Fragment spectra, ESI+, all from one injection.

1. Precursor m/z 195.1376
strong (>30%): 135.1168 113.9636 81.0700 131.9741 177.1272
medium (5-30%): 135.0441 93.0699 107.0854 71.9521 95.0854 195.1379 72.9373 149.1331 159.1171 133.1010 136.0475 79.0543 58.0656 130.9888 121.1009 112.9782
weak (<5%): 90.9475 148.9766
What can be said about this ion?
C12H19O2+; most likely C12H18O2 as [M+H]+. No structure assigned. Class: Lactones. Retention time: 5.7 min.
Peak assignments: 195.1379 = C12H19O2+ precursor; 177.1272 = C12H17O+ (loss of H2O); 159.1171 = C12H15+ (loss of 2 H2O); 149.1331 = C11H17+ (loss of CH2O2); 135.1168 = C10H15+ (loss of C2H4O2); 133.1010 = C10H13+ (loss of C2H6O2); 121.1009 = C9H13+ (loss of C3H6O2); 107.0854 = C8H11+ (loss of C4H8O2); 95.0854 = C7H11+; 93.0699 = C7H9+; 81.0700 = C6H9+; 79.0543 = C6H7+

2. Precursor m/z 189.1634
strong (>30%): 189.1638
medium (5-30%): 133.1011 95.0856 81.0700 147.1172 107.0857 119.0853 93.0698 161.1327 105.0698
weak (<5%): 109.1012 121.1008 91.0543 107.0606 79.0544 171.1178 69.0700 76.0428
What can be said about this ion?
Composition C14H21+; not identified further. Retention time: 5.8 min.
Peak assignments: 189.1638 = C14H21+ precursor; 161.1327 = C12H17+ (loss of C2H4); 147.1172 = C11H15+ (loss of C3H6); 133.1011 = C10H13+ (loss of C4H8); 121.1008 = C9H13+ (loss of C5H8); 119.0853 = C9H11+ (loss of C5H10); 109.1012 = C8H13+ (loss of C6H8); 107.0857 = C8H11+ (loss of C6H10); 105.0698 = C8H9+ (loss of C6H12); 95.0856 = C7H11+ (loss of C7H10); 93.0698 = C7H9+ (loss of C7H12); 91.0543 = C7H7+ (loss of C7H14); 81.0700 = C6H9+; 79.0544 = C6H7+; 69.0700 = C5H9+

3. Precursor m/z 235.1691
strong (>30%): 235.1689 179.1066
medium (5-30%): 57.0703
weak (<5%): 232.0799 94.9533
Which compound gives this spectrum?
C15H23O2+; most likely C15H22O2 as [M+H]+. No structure assigned. Retention time: 6.3 min.
Peak assignments: 235.1689 = C15H23O2+ precursor; 179.1066 = C11H15O2+ (loss of C4H8); 57.0703 = C4H9+
Candidates for C15H22O2 [M+H]+, with the chance of each: 3,5-Ditert-butyl-4-hydroxybenzaldehyde, CC(C)(C)c1cc(C=O)cc(C(C)(C)C)c1O: 0.32; 3,5-Di-tert-butylsalicylaldehyde, CC(C)(C)c1cc(C=O)c(O)c(C(C)(C)C)c1: 0.06; butan-2-yl 4-tert-butylbenzoate, CCC(C)OC(=O)c1ccc(C(C)(C)C)cc1: 0.06; something else: 0.56

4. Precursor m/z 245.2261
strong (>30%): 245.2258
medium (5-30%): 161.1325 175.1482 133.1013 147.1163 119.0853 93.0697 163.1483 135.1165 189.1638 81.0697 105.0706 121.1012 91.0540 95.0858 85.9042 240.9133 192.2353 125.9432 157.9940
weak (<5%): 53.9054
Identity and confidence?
Composition C18H29+; not identified further. Retention time: 6.5 min.
Peak assignments: 245.2258 = C18H29+ precursor; 189.1638 = C14H21+ (loss of C4H8); 175.1482 = C13H19+ (loss of C5H10); 163.1483 = C12H19+ (loss of C6H10); 161.1325 = C12H17+ (loss of C6H12); 147.1163 = C11H15+ (loss of C7H14); 135.1165 = C10H15+; 133.1013 = C10H13+; 121.1012 = C9H13+; 119.0853 = C9H11+; 105.0706 = C8H9+; 95.0858 = C7H11+; 93.0697 = C7H9+; 91.0540 = C7H7+; 81.0697 = C6H9+
Candidates for C18H30O [M+H-H2O]+, with the chance of each: octadeca-7,9,12,15-tetraen-6-ol, CCC=CCC=CCC=CC=CC(O)CCCCC: 0.25; octadeca-3,6,10,12-tetraen-9-ol, CCC=CCC=CCC(O)C=CC=CCCCCC: 0.06; octadeca-4,6,9,12-tetraen-3-ol, CCCCCC=CCC=CCC=CC=CC(O)CC: 0.04; something else: 0.65

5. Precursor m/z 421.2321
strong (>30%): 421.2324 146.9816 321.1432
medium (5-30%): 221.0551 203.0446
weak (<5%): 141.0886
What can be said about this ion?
C18H39NaO7P+; most likely C18H39O7P as [M+Na]+. No structure assigned. Class: Organic phosphoric acids and derivatives. Retention time: 6.6 min.
Peak assignments: 421.2324 = C18H39NaO7P+ precursor; 321.1432 = C12H27NaO6P+; 221.0551 = C6H15NaO5P+; 203.0446 = C6H13NaO4P+; 146.9816 = C2H5NaO4P+
Candidates for C18H39O7P [M+Na]+, with the chance of each: Tri(butoxyethyl)phosphate, CCCCOCCOP(=O)(OCCOCCCC)OCCOCCCC: 0.17; something else: 0.83

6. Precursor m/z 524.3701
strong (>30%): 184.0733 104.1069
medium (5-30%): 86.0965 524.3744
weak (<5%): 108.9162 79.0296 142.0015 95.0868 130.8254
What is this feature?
LPC 18:0, C26H54NO7P, [M+H]+; lysophosphatidylcholine by its class-specific fragments. Retention time: 6.8 min.
Peak assignments: 524.3744 = C26H55NO7P+ precursor; 184.0733 = C5H15NO4P+; 104.1069 = C5H14NO+; 86.0965 = C5H12N+

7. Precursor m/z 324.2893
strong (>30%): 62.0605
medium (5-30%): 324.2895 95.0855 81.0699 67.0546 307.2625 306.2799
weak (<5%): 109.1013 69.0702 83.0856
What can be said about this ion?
Lipid NAE 18:2 (C20H37NO2, [M+H]+); chains and positions are not fixed. Retention time: 7.0 min.
Peak assignments: 324.2895 = C20H38NO2+ precursor; 307.2625 = C20H35O2+ (loss of NH3); 306.2799 = C20H36NO+ (loss of H2O); 109.1013 = C8H13+; 95.0855 = C7H11+; 81.0699 = C6H9+; 67.0546 = C5H7+; 62.0605 = C2H8NO+

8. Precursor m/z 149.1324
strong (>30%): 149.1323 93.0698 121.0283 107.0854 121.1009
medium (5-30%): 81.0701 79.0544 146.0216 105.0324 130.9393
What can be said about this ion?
Composition C11H17+; not identified further. Retention time: 7.0 min.
Peak assignments: 149.1323 = C11H17+ precursor; 121.1009 = C9H13+ (loss of C2H4); 107.0854 = C8H11+ (loss of C3H6); 93.0698 = C7H9+ (loss of C4H8); 81.0701 = C6H9+ (loss of C5H8); 79.0544 = C6H7+ (loss of C5H10)

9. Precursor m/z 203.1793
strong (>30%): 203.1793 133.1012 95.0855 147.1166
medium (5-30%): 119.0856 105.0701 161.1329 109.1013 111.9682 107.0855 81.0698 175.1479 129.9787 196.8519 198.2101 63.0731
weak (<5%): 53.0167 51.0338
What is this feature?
Composition C15H23+; not identified further. Retention time: 7.0 min.
Peak assignments: 203.1793 = C15H23+ precursor; 175.1479 = C13H19+ (loss of C2H4); 161.1329 = C12H17+ (loss of C3H6); 147.1166 = C11H15+ (loss of C4H8); 133.1012 = C10H13+ (loss of C5H10); 119.0856 = C9H11+ (loss of C6H12); 109.1013 = C8H13+ (loss of C7H10); 107.0855 = C8H11+ (loss of C7H12); 105.0701 = C8H9+ (loss of C7H14); 95.0855 = C7H11+; 81.0698 = C6H9+

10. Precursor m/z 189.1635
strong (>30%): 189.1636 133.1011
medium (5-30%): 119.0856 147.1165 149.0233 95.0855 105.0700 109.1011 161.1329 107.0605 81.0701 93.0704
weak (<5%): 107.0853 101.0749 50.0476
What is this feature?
Composition C14H21+; not identified further. Retention time: 7.1 min.
Peak assignments: 189.1636 = C14H21+ precursor; 161.1329 = C12H17+ (loss of C2H4); 147.1165 = C11H15+ (loss of C3H6); 133.1011 = C10H13+ (loss of C4H8); 119.0856 = C9H11+ (loss of C5H10); 109.1011 = C8H13+ (loss of C6H8); 107.0853 = C8H11+ (loss of C6H10); 105.0700 = C8H9+ (loss of C6H12); 95.0855 = C7H11+ (loss of C7H10); 93.0704 = C7H9+ (loss of C7H12); 81.0701 = C6H9+
Candidates for C14H22O [M+H-H2O]+, with the chance of each: C=C(C)C1CCC2(C)CCC(O)C=C2C1: 0.09; CC1(O)CCC2C=CCC3C(C21)C3(C)C (in silico): 0.03; CC1=CC2(C=CC(C)O2)C(C(C)C)CC1: 0.03; something else: 0.85

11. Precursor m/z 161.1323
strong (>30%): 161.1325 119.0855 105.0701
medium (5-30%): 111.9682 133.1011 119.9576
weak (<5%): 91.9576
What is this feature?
Composition C12H17+; not identified further. Retention time: 7.1 min.
Peak assignments: 161.1325 = C12H17+ precursor; 133.1011 = C10H13+ (loss of C2H4); 119.0855 = C9H11+ (loss of C3H6); 105.0701 = C8H9+ (loss of C4H8)
Candidates for C12H18O [M+H-H2O]+, with the chance of each: CC1(C)C2CC=C(C3(O)CC3)C1C2: 0.06; 2-ethenyl-6-ethylidenebicyclo[2.2.2]octan-2-ol, C=CC1(O)CC2CCC1C(=CC)C2: 0.06; something else: 0.88

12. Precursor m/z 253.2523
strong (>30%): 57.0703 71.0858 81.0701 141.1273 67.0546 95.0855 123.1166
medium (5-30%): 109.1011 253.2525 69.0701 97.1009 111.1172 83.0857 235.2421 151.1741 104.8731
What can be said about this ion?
Composition C17H33O+; not identified further. Class: Fatty Acyls. Retention time: 7.2 min.
Peak assignments: 253.2525 = C17H33O+ precursor; 235.2421 = C17H31+ (loss of H2O); 141.1273 = C9H17O+; 123.1166 = C9H15+; 111.1172 = C8H15+; 109.1011 = C8H13+; 97.1009 = C7H13+; 95.0855 = C7H11+; 83.0857 = C6H11+; 81.0701 = C6H9+; 71.0858 = C5H11+; 69.0701 = C5H9+; 67.0546 = C5H7+; 57.0703 = C4H9+

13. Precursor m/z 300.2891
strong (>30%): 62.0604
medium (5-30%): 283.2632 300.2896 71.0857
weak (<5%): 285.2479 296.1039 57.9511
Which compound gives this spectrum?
N-acylethanolamine; NAE 16:0; C18H37NO2; [M+H]+. Retention time: 7.2 min.
Peak assignments: 300.2896 = C18H38NO2+ precursor; 283.2632 = C18H35O2+ (loss of NH3); 71.0857 = C5H11+; 62.0604 = C2H8NO+

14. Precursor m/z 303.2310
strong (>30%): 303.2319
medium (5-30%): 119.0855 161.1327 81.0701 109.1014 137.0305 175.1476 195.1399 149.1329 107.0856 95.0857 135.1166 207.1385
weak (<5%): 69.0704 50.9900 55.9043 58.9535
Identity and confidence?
Composition C20H31O2+; not identified further. Retention time: 7.4 min.
Peak assignments: 303.2319 = C20H31O2+ precursor; 207.1385 = C13H19O2+ (loss of C7H12); 175.1476 = C13H19+; 161.1327 = C12H17+; 149.1329 = C11H17+; 135.1166 = C10H15+; 119.0855 = C9H11+; 109.1014 = C8H13+; 107.0856 = C8H11+; 95.0857 = C7H11+; 81.0701 = C6H9+; 69.0704 = C5H9+
Candidates for C20H32O3 [M+H-H2O]+, with the chance of each: 3Beta-Hydroxycopalic Acid, C=C1CCC2C(C)(C)C(O)CCC2(C)C1CCC(C)=CC(=O)O: 0.05; Isocupressic acid, C=C1CCC2C(C)(C(=O)O)CCCC2(C)C1CCC(C)=CCO: 0.04; CC12CCC(O)CC1CCC1C2CCC2(C)C(C(=O)O)CCC12: 0.04; something else: 0.87

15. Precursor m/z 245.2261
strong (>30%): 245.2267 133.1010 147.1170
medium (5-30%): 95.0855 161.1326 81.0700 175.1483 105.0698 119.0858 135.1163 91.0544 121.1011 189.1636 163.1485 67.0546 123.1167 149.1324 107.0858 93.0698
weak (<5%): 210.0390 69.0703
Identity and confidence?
Composition C18H29+; not identified further. Retention time: 7.9 min.
Peak assignments: 245.2267 = C18H29+ precursor; 189.1636 = C14H21+ (loss of C4H8); 175.1483 = C13H19+ (loss of C5H10); 163.1485 = C12H19+ (loss of C6H10); 161.1326 = C12H17+ (loss of C6H12); 149.1324 = C11H17+ (loss of C7H12); 147.1170 = C11H15+ (loss of C7H14); 135.1163 = C10H15+; 133.1010 = C10H13+; 123.1167 = C9H15+; 121.1011 = C9H13+; 119.0858 = C9H11+; 107.0858 = C8H11+; 105.0698 = C8H9+; 95.0855 = C7H11+; 93.0698 = C7H9+; 91.0544 = C7H7+; 81.0700 = C6H9+; 69.0703 = C5H9+; 67.0546 = C5H7+

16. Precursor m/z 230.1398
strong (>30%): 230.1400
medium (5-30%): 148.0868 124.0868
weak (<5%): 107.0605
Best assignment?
Composition C12H16N5+; not identified further. Retention time: 8.1 min.
Peak assignments: 230.1400 = C12H16N5+ precursor; 148.0868 = C8H10N3+ (loss of C4H6N2); 124.0868 = C6H10N3+; 107.0605 = C6H7N2+

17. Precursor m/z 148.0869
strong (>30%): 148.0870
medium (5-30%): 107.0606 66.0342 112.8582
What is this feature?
Composition C8H10N3+; not identified further. Retention time: 8.3 min.
Peak assignments: 148.0870 = C8H10N3+ precursor; 107.0606 = C6H7N2+ (loss of C2H3N); 66.0342 = C4H4N+ (loss of C4H6N2)

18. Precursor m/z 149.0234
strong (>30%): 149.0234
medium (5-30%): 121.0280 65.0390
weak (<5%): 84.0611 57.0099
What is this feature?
Composition C8H5O3+; not identified further. Retention time: 8.6 min.
Peak assignments: 149.0234 = C8H5O3+ precursor; 121.0280 = C7H5O2+ (loss of CO); 65.0390 = C5H5+ (loss of C3O3)

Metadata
Organism: Mus musculus
Acquired on: Q Exactive
Run details: method: C18 reverse phase, positive mode, Q Exactive; setting: normal light:dark cycle; material: feces; treatment: heat-killed Mycobacterium vaccae immunization (vs vehicle); social defeat: SHC; time: day -1; latitude and longitude as deposited: 40.10 N, 107.25 W; strain: C57BL/6N
Dataset: ONR Primary - Stool
